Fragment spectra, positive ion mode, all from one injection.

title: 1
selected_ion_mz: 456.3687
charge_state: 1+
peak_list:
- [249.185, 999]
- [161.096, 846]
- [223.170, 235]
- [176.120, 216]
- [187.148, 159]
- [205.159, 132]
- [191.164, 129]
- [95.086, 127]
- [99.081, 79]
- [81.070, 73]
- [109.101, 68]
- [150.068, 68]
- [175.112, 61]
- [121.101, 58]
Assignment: Ion formula probably C26H50NO5+. Another ion of the same compound would help confirm this. (p = 0.71). Elutes at 11.8 min.

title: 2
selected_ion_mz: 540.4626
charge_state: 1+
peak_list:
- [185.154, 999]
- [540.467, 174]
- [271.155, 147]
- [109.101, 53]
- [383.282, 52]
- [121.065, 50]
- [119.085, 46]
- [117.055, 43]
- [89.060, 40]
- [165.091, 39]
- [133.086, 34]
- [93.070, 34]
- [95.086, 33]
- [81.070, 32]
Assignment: Peaks explained: 271.155 C14H23O5+, 185.154 C11H21O2+. Ion formula probably C32H62NO5+. (p = 0.57). Elutes at 11.9 min.

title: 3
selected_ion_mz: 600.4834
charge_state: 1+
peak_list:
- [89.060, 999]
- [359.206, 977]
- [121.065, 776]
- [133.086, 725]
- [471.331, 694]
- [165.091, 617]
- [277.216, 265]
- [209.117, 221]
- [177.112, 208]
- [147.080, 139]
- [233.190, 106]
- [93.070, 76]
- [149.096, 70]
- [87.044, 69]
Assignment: C34H66NO7+; most likely C34H62O7 as [M+NH4]+. No structure assigned. Class: Benzene and substituted derivatives. (p = 0.99). Elutes at 11.8 min.
Possible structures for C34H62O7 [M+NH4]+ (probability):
  CC(C)(C)CC(C)(C)c1ccc(OCCOCCOCCOCCOCCOCCO)c(C(C)(C)CC(C)(C)C)c1 (in silico) (6%)
  CCCCCCCCOCCOCCOCCOCCOCCOCCOc1ccc(C(C)(C)CC(C)(C)C)cc1 (in silico) (5%)
  not listed (89%)

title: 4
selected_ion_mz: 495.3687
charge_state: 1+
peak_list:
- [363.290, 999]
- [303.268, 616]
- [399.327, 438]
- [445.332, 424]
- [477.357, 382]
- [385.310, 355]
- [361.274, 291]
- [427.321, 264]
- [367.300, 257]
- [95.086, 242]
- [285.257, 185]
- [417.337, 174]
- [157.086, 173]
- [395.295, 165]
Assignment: Composition C29H51O6+; not identified further. (p = 0.98). Elutes at 11.9 min.

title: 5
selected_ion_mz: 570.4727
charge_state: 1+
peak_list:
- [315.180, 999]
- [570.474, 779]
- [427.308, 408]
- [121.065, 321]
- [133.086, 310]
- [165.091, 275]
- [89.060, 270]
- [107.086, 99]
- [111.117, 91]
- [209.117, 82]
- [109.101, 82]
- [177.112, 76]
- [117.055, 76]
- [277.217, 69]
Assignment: Main product ions: 315.180 C16H27O6+, 165.091 C10H13O2+, 121.065 C8H9O+. C33H64NO6+; most likely C33H60O6 as [M+NH4]+. No structure assigned. (p = 0.95). Elutes at 11.9 min.

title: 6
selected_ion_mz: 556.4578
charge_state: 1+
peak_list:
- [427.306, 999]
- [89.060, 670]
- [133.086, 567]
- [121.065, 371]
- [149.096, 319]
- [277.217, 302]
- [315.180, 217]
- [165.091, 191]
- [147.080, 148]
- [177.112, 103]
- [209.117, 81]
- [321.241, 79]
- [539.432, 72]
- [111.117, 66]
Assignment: Fragment formulas: 427.306 C24H43O6+, 277.217 C18H29O2+, 149.096 C10H13O+, 121.065 C8H9O+. C32H62NO6+; most likely C32H58O6 as [M+NH4]+. No structure assigned. (p = 0.98). Elutes at 11.8 min.
Possible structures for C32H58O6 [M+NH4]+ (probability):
  CC(C)(C)CC(C)(C)c1ccc(OCCOCCOCCOCCOCCO)c(C(C)(C)CC(C)(C)C)c1 (in silico) (6%)
  CCCCCCCCOCCOCCOCCOCCOCCOc1ccc(C(C)(C)CC(C)(C)C)cc1 (in silico) (5%)
  not listed (89%)

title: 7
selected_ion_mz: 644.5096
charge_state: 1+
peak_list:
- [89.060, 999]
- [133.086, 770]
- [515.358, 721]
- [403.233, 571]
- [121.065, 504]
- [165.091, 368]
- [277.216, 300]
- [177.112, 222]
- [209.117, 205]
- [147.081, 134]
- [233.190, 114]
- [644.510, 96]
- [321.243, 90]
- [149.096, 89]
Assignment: Composition C36H70NO8+; not identified further. Class: Benzene and substituted derivatives. (p = 0.99). Elutes at 11.8 min.

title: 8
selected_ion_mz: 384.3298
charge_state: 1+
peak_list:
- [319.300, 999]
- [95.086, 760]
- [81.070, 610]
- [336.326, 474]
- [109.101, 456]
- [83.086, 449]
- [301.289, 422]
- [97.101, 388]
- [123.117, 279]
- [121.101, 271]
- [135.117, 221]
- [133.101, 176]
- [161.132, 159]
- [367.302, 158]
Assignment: C23H46NOS+; most likely C23H45NOS as [M+H]+. No structure assigned. (p = 0.85). Elutes at 12.0 min.

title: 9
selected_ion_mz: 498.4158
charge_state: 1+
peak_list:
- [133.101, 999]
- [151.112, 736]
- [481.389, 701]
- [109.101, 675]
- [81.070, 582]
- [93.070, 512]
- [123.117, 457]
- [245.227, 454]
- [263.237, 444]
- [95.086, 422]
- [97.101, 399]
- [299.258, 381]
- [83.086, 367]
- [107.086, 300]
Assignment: C29H56NO5+; most likely C29H52O5 as [M+NH4]+. No structure assigned. (p = 0.99). Elutes at 12.0 min.

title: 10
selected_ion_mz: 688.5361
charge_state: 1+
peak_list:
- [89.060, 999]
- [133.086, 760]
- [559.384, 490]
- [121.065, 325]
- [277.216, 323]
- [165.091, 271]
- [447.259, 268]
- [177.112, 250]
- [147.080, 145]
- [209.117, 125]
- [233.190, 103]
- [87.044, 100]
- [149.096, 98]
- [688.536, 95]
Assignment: Composition C38H74NO9+; not identified further. (p = 0.94). Elutes at 11.8 min.

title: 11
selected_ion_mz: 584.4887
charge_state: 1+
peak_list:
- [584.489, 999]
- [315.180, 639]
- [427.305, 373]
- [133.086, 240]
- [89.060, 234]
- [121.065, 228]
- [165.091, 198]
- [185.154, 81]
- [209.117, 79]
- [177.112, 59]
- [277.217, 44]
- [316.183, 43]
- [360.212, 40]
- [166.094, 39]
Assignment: Fragments: 427.305 C24H43O6+, 315.180 C16H27O6+, 165.091 C10H13O2+, 121.065 C8H9O+. C34H66NO6+; most likely C34H62O6 as [M+NH4]+. No structure assigned. (p = 0.92). Elutes at 11.8 min.

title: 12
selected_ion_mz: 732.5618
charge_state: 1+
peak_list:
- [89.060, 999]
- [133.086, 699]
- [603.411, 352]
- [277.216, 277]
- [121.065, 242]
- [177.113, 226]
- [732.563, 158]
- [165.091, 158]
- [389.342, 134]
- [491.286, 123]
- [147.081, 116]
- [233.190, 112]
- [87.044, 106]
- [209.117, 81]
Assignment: Composition C40H78NO10+; not identified further. (p = 0.97). Elutes at 11.8 min.

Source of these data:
Source given for the study: environmental samples
MS platform: Q Exactive
Preparation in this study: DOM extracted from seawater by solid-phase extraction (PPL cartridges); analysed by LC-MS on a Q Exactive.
Run details: method: Q Exactive LC-MS; setting: coral reef; extract: solid-phase extraction (PPL); material: coral reef seawater dissolved organic matter
Data set: DOM - Curacao Coral Reef
